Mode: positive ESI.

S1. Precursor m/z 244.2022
peak_list = [(244.2022, 100, "precursor"), (227.1757, 25, "C12H23N2O2+"), (227.1480, 5), (226.1632, 13), (209.1651, 26, "C12H21N2O+"), (199.1078, 6), (156.0773, 3), (128.0707, 5, "C6H10NO2+"), (117.1386, 3, "C6H17N2+"), (114.0916, 4, "C6H12NO+"), (100.1122, 72, "C6H14N+"), (100.0756, 3, "C5H10NO+"), (99.0998, 5), (98.0964, 7, "C6H12N+")]
What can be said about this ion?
Ion C12H26N3O2+, likely [M+H]+ of C12H25N3O2; structure open. RT = 1.2 min.
Possible structures for C12H25N3O2 [M+H]+ (probability): N'-(6-aminohexyl)hexanediamide, NCCCCCCNC(=O)CCCCC(N)=O, p=0.52 | not listed, p=0.48

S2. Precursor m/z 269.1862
peak_list = [(269.1866, 46, "precursor"), (252.1227, 75), (251.1302, 20), (251.0912, 19), (233.1181, 24), (210.1491, 28, "C12H20NO2+"), (205.0858, 25), (191.0707, 20), (177.0910, 22, "C11H13O2+"), (163.0758, 24), (142.1228, 100, "C8H16NO+"), (123.0805, 18, "C8H11O+"), (109.0649, 25, "C7H9O+"), (100.1121, 38, "C6H14N+")]
Best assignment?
Ion formula C14H25N2O3+; adduct and structure open. Another ion of the same compound would help confirm this. RT = 4.0 min

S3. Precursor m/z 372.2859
peak_list = [(372.2861, 100, "precursor"), (337.1287, 8), (319.1176, 6), (256.1548, 6, "C13H22NO4+"), (227.1760, 6, "C12H23N2O2+"), (224.1285, 9), (209.1650, 14, "C12H21N2O+"), (206.1176, 8), (129.0911, 6, "C7H13O2+"), (117.0547, 17, "C5H9O3+"), (114.0915, 11, "C6H12NO+"), (100.1122, 38, "C6H14N+"), (96.0808, 7, "C6H10N+"), (89.0599, 6)]
What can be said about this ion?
Ion C19H38N3O4+, likely [M+H]+ of C19H37N3O4; structure open. RT = 4.1 min

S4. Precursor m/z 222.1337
peak_list = [(204.1022, 4), (187.0966, 100, "C9H15O4+"), (173.0810, 36, "C8H13O4+"), (161.0810, 31, "C7H13O4+"), (155.0704, 24, "C8H11O3+"), (143.0704, 33, "C7H11O3+"), (129.0547, 19, "C6H9O3+"), (115.0755, 27, "C6H11O2+"), (111.0441, 41, "C6H7O2+"), (101.0598, 3), (97.0650, 5, "C6H9O+"), (83.0493, 8, "C5H7O+")]
Best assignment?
Ion formula C9H20NO5+; adduct and structure open. RT = 4.4 min

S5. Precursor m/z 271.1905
peak_list = [(253.1802, 19, "C15H25O3+"), (179.1069, 29), (169.1225, 39, "C10H17O2+"), (163.1486, 19), (153.0912, 100, "C9H13O2+"), (151.1120, 19, "C10H15O+"), (139.0756, 23, "C8H11O2+"), (125.0961, 27), (123.1170, 46, "C9H15+"), (109.1013, 20, "C8H13+"), (107.0856, 71, "C8H11+"), (95.0857, 22, "C7H11+"), (93.0701, 21, "C7H9+"), (83.0857, 25)]
Identity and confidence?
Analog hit: 11-Hydroxydrim-7-en-6-one | CC1=CC(=O)C2C(C)(C)CCCC2(C)C1CO | [M+H]+ | delta +34.0055 | +H2O2. (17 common, 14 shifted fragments) So [M+H]+ of C15H26O4. The formula is firmer than the structure. RT = 4.6 min

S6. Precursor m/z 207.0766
peak_list = [(189.1279, 5), (189.0894, 7), (175.0504, 100, "C9H7N2O2+"), (161.0964, 8), (149.0962, 14), (147.1171, 7), (147.0802, 9), (147.0553, 19, "C8H7N2O+"), (133.1013, 6), (131.1066, 7), (119.0858, 10, "C9H11+"), (117.0915, 8), (107.0854, 8, "C8H11+"), (104.0495, 8, "C7H6N+")]
Annotation?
Ion formula C10H11N2O3+; adduct and structure open. Possibly formed in the source. RT = 5.1 min

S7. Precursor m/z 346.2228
peak_list = [(311.1849, 100, "C17H27O5+"), (293.1752, 54, "C17H25O4+"), (275.1645, 30, "C17H23O3+"), (267.1594, 62, "C15H23O4+"), (249.1488, 51, "C15H21O3+"), (247.1694, 29, "C16H23O2+"), (237.1123, 28), (227.1279, 25, "C12H19O4+"), (221.1537, 38, "C14H21O2+"), (211.0967, 34), (203.1432, 50, "C14H19O+"), (193.0860, 31), (191.1069, 26), (165.0913, 42, "C10H13O2+")]
Which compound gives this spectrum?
Ion C17H32NO6+, likely [M+NH4]+ of C17H28O6; structure open. RT = 5.1 min

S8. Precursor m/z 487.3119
peak_list = [(487.3080, 6, "precursor"), (452.1581, 8), (434.1515, 8), (283.0785, 6), (187.1339, 7, "C10H19O3+"), (177.1127, 9, "C8H17O4+"), (143.1067, 26, "C8H15O2+"), (133.0861, 83, "C6H13O3+"), (107.0855, 7, "C8H11+"), (99.0804, 26, "C6H11O+"), (99.0440, 7, "C5H7O2+"), (89.0599, 100, "C4H9O2+"), (87.0442, 12, "C4H7O2+"), (81.0701, 16, "C6H9+")]
What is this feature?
Ion C22H47O11+, likely [M+H]+ of C22H46O11; structure open. Likely class: Organooxygen compounds. RT = 5.2 min

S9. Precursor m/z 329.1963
peak_list = [(293.1749, 35, "C17H25O4+"), (267.1591, 54, "C15H23O4+"), (249.1488, 100, "C15H21O3+"), (237.1121, 31), (231.1382, 46, "C15H19O2+"), (221.1537, 32, "C14H21O2+"), (211.0967, 37, "C11H15O4+"), (203.1433, 76, "C14H19O+"), (193.0860, 36), (191.1068, 38), (165.0912, 57, "C10H13O2+"), (137.1326, 36, "C10H17+"), (135.0806, 32, "C9H11O+"), (107.0856, 30, "C8H11+")]
What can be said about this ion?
Ion C17H29O6+, likely [M+H]+ of C17H28O6; structure open. RT = 5.3 min

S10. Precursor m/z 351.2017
peak_list = [(333.1714, 21), (333.1338, 21), (315.1600, 17), (261.1344, 17, "C12H21O6+"), (217.1069, 86, "C10H17O5+"), (173.0813, 60, "C8H13O4+"), (157.1016, 14, "C12H13+"), (155.0705, 100, "C8H11O3+"), (135.1017, 53, "C6H15O3+"), (117.0911, 54, "C6H13O2+"), (114.0915, 14), (111.0441, 38, "C6H7O2+"), (89.0599, 21, "C4H9O2+"), (83.0495, 18, "C5H7O+")]
Which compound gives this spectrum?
Ion C16H31O8+, likely [M+H]+ of C16H30O8; structure open. Likely class: Fatty Acyls. RT = 5.9 min

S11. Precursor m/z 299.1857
peak_list = [(281.1750, 72, "C16H25O4+"), (263.1643, 89, "C16H23O3+"), (245.1535, 61, "C16H21O2+"), (235.1696, 88, "C15H23O2+"), (225.1121, 46, "C12H17O4+"), (217.1590, 77, "C15H21O+"), (195.1384, 48, "C12H19O2+"), (179.1069, 100, "C11H15O2+"), (161.0960, 24, "C11H13O+"), (149.0963, 26, "C10H13O+"), (139.0754, 58, "C8H11O2+"), (133.1013, 26, "C10H13+"), (107.0853, 25, "C8H11+"), (93.0700, 25, "C7H9+")]
What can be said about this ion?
Ion formula C16H27O5+; adduct and structure open. RT = 6.5 min

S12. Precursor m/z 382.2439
peak_list = [(382.2437, 7, "precursor"), (365.1593, 4), (347.1857, 3), (347.1505, 3), (283.1389, 5, "C11H23O8+"), (265.1285, 41, "C11H21O7+"), (179.0916, 17, "C7H15O5+"), (161.0816, 2), (133.0861, 7, "C6H13O3+"), (131.0703, 5, "C6H11O3+"), (117.0547, 100, "C5H9O3+"), (89.0598, 3), (87.0442, 15, "C4H7O2+"), (83.0857, 3)]
What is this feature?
Ion C17H36NO8+, likely [M+NH4]+ of C17H32O8; structure open. Likely class: Carboxylic acids and derivatives. RT = 6.9 min

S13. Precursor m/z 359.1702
peak_list = [(359.1721, 33, "precursor"), (187.0967, 49, "C9H15O4+"), (155.0705, 100, "C8H11O3+"), (143.0704, 3), (129.0549, 6, "C6H9O3+"), (127.0755, 6, "C7H11O2+"), (115.0754, 4), (113.0596, 2), (111.0442, 17, "C6H7O2+"), (99.0806, 2), (83.0858, 3), (83.0494, 9, "C5H7O+")]
Best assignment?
Tentative composition C17H27O8+. RT = 7.1 min

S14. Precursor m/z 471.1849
peak_list = [(471.1820, 100, "precursor"), (385.1472, 20, "C16H26NaO9+"), (367.1371, 12, "C16H24NaO8+"), (299.1104, 16, "C12H20NaO7+"), (281.1012, 23, "C14H17O6+"), (213.0733, 8, "C8H14NaO5+"), (205.9472, 6), (195.0635, 12, "C8H12NaO4+"), (133.0859, 12, "C6H13O3+"), (121.1017, 7, "C9H13+"), (103.0391, 10, "C4H7O3+"), (99.0444, 35, "C5H7O2+"), (89.0597, 23, "C4H9O2+"), (87.0443, 7, "C4H7O2+")]
What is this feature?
Ion C20H32NaO11+, likely [M+Na]+ of C20H32O11; structure open. Likely class: Carboxylic acids and derivatives. RT = 7.4 min.
Possible structures for C20H32O11 [M+Na]+ (probability): CC(O)CC(=O)OC(C)CC(=O)OC(C)CC(=O)OC(C)CC(=O)OC(C)CC(=O)O, p=0.43 | COCOC(C=CC(=O)O)C(C)OC(=O)C=CC(OCOC)C(C)OC(=O)CC(C)O, p=0.03 | not listed, p=0.54

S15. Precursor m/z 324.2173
peak_list = [(324.2166, 41, "precursor"), (307.1545, 18), (292.1908, 100, "C17H26NO3+"), (289.1432, 11), (264.1959, 27, "C16H26NO2+"), (261.1489, 9, "C16H21O3+"), (182.1539, 27, "C11H20NO+"), (165.1276, 86, "C11H17O+"), (147.1170, 49, "C11H15+"), (111.0441, 10, "C6H7O2+"), (109.0649, 8, "C7H9O+"), (107.0855, 20, "C8H11+"), (105.0701, 10, "C8H9+"), (93.0700, 14, "C7H9+")]
Annotation?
Ion formula C18H30NO4+; adduct and structure open. RT = 7.4 min

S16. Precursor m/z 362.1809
peak_list = [(345.1541, 100, "C16H25O8+"), (217.1069, 34, "C10H17O5+"), (199.0961, 3), (173.0807, 63, "C8H13O4+"), (155.0701, 84, "C8H11O3+"), (129.0544, 4), (127.0752, 4), (111.0440, 14, "C6H7O2+"), (101.0596, 3), (83.0856, 2), (83.0492, 6, "C5H7O+")]
Best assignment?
Ion formula C16H28NO8+; adduct and structure open. Likely class: Carboxylic acids and derivatives. RT = 7.6 min

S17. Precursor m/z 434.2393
peak_list = [(249.1336, 55, "C11H21O6+"), (217.1072, 59, "C10H17O5+"), (187.0972, 23, "C9H15O4+"), (169.0862, 93, "C9H13O3+"), (161.0811, 18, "C7H13O4+"), (155.0703, 10, "C8H11O3+"), (151.0756, 100, "C9H11O2+"), (143.0699, 18, "C7H11O3+"), (133.0648, 16, "C9H9O+"), (125.0600, 32, "C7H9O2+"), (123.0807, 21, "C8H11O+"), (111.0441, 15, "C6H7O2+"), (105.0700, 27, "C8H9+"), (99.0441, 13, "C5H7O2+")]
What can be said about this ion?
Ion C20H36NO9+, likely [M+NH4]+ of C20H32O9; structure open. RT = 7.8 min

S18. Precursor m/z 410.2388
peak_list = [(319.1393, 78), (265.1649, 59, "C12H25O6+"), (229.1436, 27, "C12H21O4+"), (217.1075, 31, "C10H17O5+"), (203.1280, 33, "C10H19O4+"), (177.1123, 12, "C8H17O4+"), (173.0811, 100, "C8H13O4+"), (157.0863, 22, "C8H13O3+"), (155.0704, 65, "C8H11O3+"), (131.1068, 28, "C7H15O2+"), (111.0443, 15, "C6H7O2+"), (103.0391, 58, "C4H7O3+"), (89.0598, 12, "C4H9O2+"), (87.0443, 38, "C4H7O2+")]
Best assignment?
Ion C18H36NO9+, likely [M+NH4]+ of C18H32O9; structure open. Likely class: Carboxylic acids and derivatives. RT = 7.9 min

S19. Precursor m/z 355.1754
peak_list = [(355.1776, 33, "precursor"), (338.1688, 14), (231.1019, 13), (217.1069, 76, "C10H17O5+"), (203.1061, 28, "C13H15O2+"), (173.0809, 68, "C8H13O4+"), (165.0548, 17, "C9H9O3+"), (155.0705, 100, "C8H11O3+"), (129.0547, 14, "C6H9O3+"), (121.0649, 64, "C8H9O+"), (111.0441, 63, "C6H7O2+"), (107.0858, 21, "C8H11+"), (93.0699, 13, "C7H9+"), (83.0493, 17, "C5H7O+")]
What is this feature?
Ion C18H27O7+, likely [M+H]+ of C18H26O7; structure open. RT = 8.3 min

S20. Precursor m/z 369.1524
peak_list = [(369.1524, 100, "precursor"), (324.3280, 2), (306.1779, 2), (233.1547, 2, "C15H21O2+"), (209.0785, 8, "C9H14NaO4+"), (187.0967, 16, "C9H15O4+"), (183.0630, 32, "C7H12NaO4+"), (155.0703, 6, "C8H11O3+"), (145.1013, 2, "C11H13+"), (126.0909, 4), (109.0651, 2, "C7H9O+"), (107.0858, 2, "C8H11+"), (83.0488, 2, "C5H7O+"), (80.9482, 2)]
What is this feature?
Ion C16H26NaO8+, likely [M+Na]+ of C16H26O8; structure open. RT = 8.7 min.
Possible structures for C16H26O8 [M+Na]+ (probability): COC(=O)CCCCC(=O)OCCOC(=O)CCCCC(=O)OC (in silico), p=0.14 | COC(=O)CCCCC(=O)COCOC(=O)CCCCC(=O)OC, p=0.06 | not listed, p=0.80

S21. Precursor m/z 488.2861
peak_list = [(488.2852, 6, "precursor"), (453.2485, 48, "C24H37O8+"), (393.2272, 16, "C22H33O6+"), (319.1919, 7), (307.1904, 12, "C18H27O4+"), (275.1647, 17), (231.1382, 29, "C15H19O2+"), (161.0813, 8, "C7H13O4+"), (147.0443, 36, "C9H7O2+"), (129.0909, 6, "C7H13O2+"), (121.0648, 6, "C8H9O+"), (117.0548, 100, "C5H9O3+"), (111.0806, 6, "C7H11O+"), (87.0441, 5, "C4H7O2+")]
What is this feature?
Ion C24H42NO9+, likely [M+NH4]+ of C24H38O9; structure open. RT = 8.9 min

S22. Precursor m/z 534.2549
peak_list = [(517.2289, 28, "C24H37O12+"), (411.0555, 5), (217.1059, 8), (173.0810, 100, "C8H13O4+"), (155.9378, 5), (155.0701, 43, "C8H11O3+"), (145.1009, 7, "C11H13+"), (137.0962, 8, "C9H13O+"), (135.0806, 7, "C9H11O+"), (111.0442, 13, "C6H7O2+"), (101.0593, 5, "C5H9O2+"), (99.0443, 7, "C5H7O2+"), (89.0600, 8, "C4H9O2+"), (83.0493, 6, "C5H7O+")]
Which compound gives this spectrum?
Ion C24H40NO12+, likely [M+NH4]+ of C24H36O12; structure open. RT = 9.3 min.
Possible structures for C24H36O12 [M+NH4]+ (probability): O=C1CCCCC(=O)OCCOC(=O)CCCCC(=O)OCCOC(=O)CCCCC(=O)OCCO1 (in silico), p=0.22 | not listed, p=0.78

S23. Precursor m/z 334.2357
peak_list = [(334.2364, 100, "precursor"), (285.1254, 13), (241.0995, 15), (208.1329, 8, "C12H18NO2+"), (203.1276, 14), (189.1125, 13), (167.1067, 25, "C10H15O2+"), (129.0910, 17, "C7H13O2+"), (125.0961, 10, "C8H13O+"), (123.0806, 10, "C8H11O+"), (113.0598, 11, "C6H9O2+"), (111.0808, 10, "C7H11O+"), (107.0854, 7, "C8H11+"), (85.0649, 9, "C5H9O+")]
What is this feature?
Ion formula C18H33NNaO3+; adduct and structure open. Another ion of the same compound would help confirm this. RT = 9.3 min

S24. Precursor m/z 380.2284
peak_list = [(275.1133, 15), (231.1233, 14, "C11H19O5+"), (187.0967, 100, "C9H15O4+"), (173.0814, 11, "C8H13O4+"), (161.0811, 12, "C7H13O4+"), (159.1018, 97, "C8H15O3+"), (156.1025, 13, "C8H14NO2+"), (155.0705, 49, "C8H11O3+"), (143.0707, 12, "C7H11O3+"), (129.0546, 10, "C6H9O3+"), (115.0755, 18, "C6H11O2+"), (111.0442, 27, "C6H7O2+"), (103.0391, 11, "C4H7O3+"), (87.0443, 13, "C4H7O2+")]
Which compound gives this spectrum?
Ion C17H34NO8+, likely [M+NH4]+ of C17H30O8; structure open. RT = 9.4 min

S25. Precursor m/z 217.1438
peak_list = [(203.1280, 64, "C10H19O4+"), (173.0811, 46, "C8H13O4+"), (157.1225, 9, "C9H17O2+"), (155.0705, 54, "C8H11O3+"), (153.0912, 21, "C9H13O2+"), (135.0806, 25, "C9H11O+"), (129.0548, 14, "C6H9O3+"), (125.0962, 100, "C8H13O+"), (111.0442, 32, "C6H7O2+"), (107.0857, 29, "C8H11+"), (97.1013, 70, "C7H13+"), (83.0858, 17, "C6H11+"), (83.0493, 10, "C5H7O+"), (80.9482, 12)]
Identity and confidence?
Ion C11H21O4+, likely [M+H]+ of C11H20O4; structure open. RT = 9.4 min

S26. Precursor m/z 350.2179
peak_list = [(333.2066, 9), (315.1964, 12), (287.2007, 19), (259.1546, 38, "C13H23O5+"), (215.1280, 100, "C11H19O4+"), (199.1327, 8, "C11H19O3+"), (187.0967, 50, "C9H15O4+"), (183.1744, 19, "C12H23O+"), (159.0655, 25, "C7H11O4+"), (155.0705, 19, "C8H11O3+"), (129.0912, 89, "C7H13O2+"), (129.0547, 7, "C6H9O3+"), (113.0598, 8, "C6H9O2+"), (111.0443, 14, "C6H7O2+")]
Annotation?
Ion C16H32NO7+, likely [M+NH4]+ of C16H28O7; structure open. RT = 9.6 min

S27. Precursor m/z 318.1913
peak_list = [(287.1493, 2), (215.1280, 5, "C11H19O4+"), (161.0810, 17, "C7H13O4+"), (143.0704, 17, "C7H11O3+"), (141.0911, 100, "C8H13O2+"), (129.0547, 9, "C6H9O3+"), (115.0755, 14, "C6H11O2+"), (113.0598, 8, "C6H9O2+"), (111.0441, 20, "C6H7O2+"), (97.0650, 2), (87.0442, 7, "C4H7O2+"), (83.0494, 3)]
Which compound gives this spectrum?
Ion formula C15H28NO6+; adduct and structure open. RT = 9.7 min

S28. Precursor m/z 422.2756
peak_list = [(217.1073, 100, "C10H17O5+"), (201.1483, 24, "C11H21O3+"), (187.0966, 34, "C9H15O4+"), (183.1382, 32, "C11H19O2+"), (173.0812, 46, "C8H13O4+"), (171.1382, 44, "C10H19O2+"), (161.0808, 16, "C7H13O4+"), (155.0705, 46, "C8H11O3+"), (139.1118, 43, "C9H15O+"), (129.0548, 17, "C6H9O3+"), (121.1015, 17, "C9H13+"), (115.0754, 28, "C6H11O2+"), (111.0442, 39, "C6H7O2+"), (87.0443, 25, "C4H7O2+")]
What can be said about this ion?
Ion C20H40NO8+, likely [M+NH4]+ of C20H36O8; structure open. RT = 9.9 min

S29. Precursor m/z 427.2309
peak_list = [(427.2308, 100, "precursor"), (391.2455, 19), (382.2958, 13), (257.1001, 23, "C10H18NaO6+"), (175.1482, 8, "C13H19+"), (173.1176, 10, "C9H17O3+"), (172.1333, 19), (155.1064, 9, "C9H15O2+"), (135.1170, 13, "C10H15+"), (119.0856, 8, "C9H11+"), (109.1013, 11, "C8H13+"), (107.0856, 9, "C8H11+"), (95.0859, 8, "C7H11+"), (81.0702, 9, "C6H9+")]
Which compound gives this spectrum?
Ion C20H36NaO8+, likely [M+Na]+ of C20H36O8; structure open. Another ion of the same compound would help confirm this. RT = 9.9 min

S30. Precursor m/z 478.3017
peak_list = [(443.2652, 20, "C23H39O8+"), (429.2507, 13, "C22H37O8+"), (301.2007, 26, "C16H29O5+"), (229.1438, 100, "C12H21O4+"), (215.1280, 27, "C11H19O4+"), (161.0815, 11, "C7H13O4+"), (149.0599, 14, "C9H9O2+"), (147.0654, 9, "C6H11O4+"), (143.0704, 13, "C7H11O3+"), (129.0548, 22, "C6H9O3+"), (115.0750, 7, "C6H11O2+"), (111.0442, 28, "C6H7O2+"), (101.0598, 12, "C5H9O2+"), (83.0494, 6, "C5H7O+")]
What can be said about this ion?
Ion C23H44NO9+, likely [M+NH4]+ of C23H40O9; structure open. RT = 9.9 min

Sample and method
Source given for the study: environmental samples
Mass spectrometer: Q Exactive
Run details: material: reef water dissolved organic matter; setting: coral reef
Data set: Moorea2021 Diel PearlJam Recharge
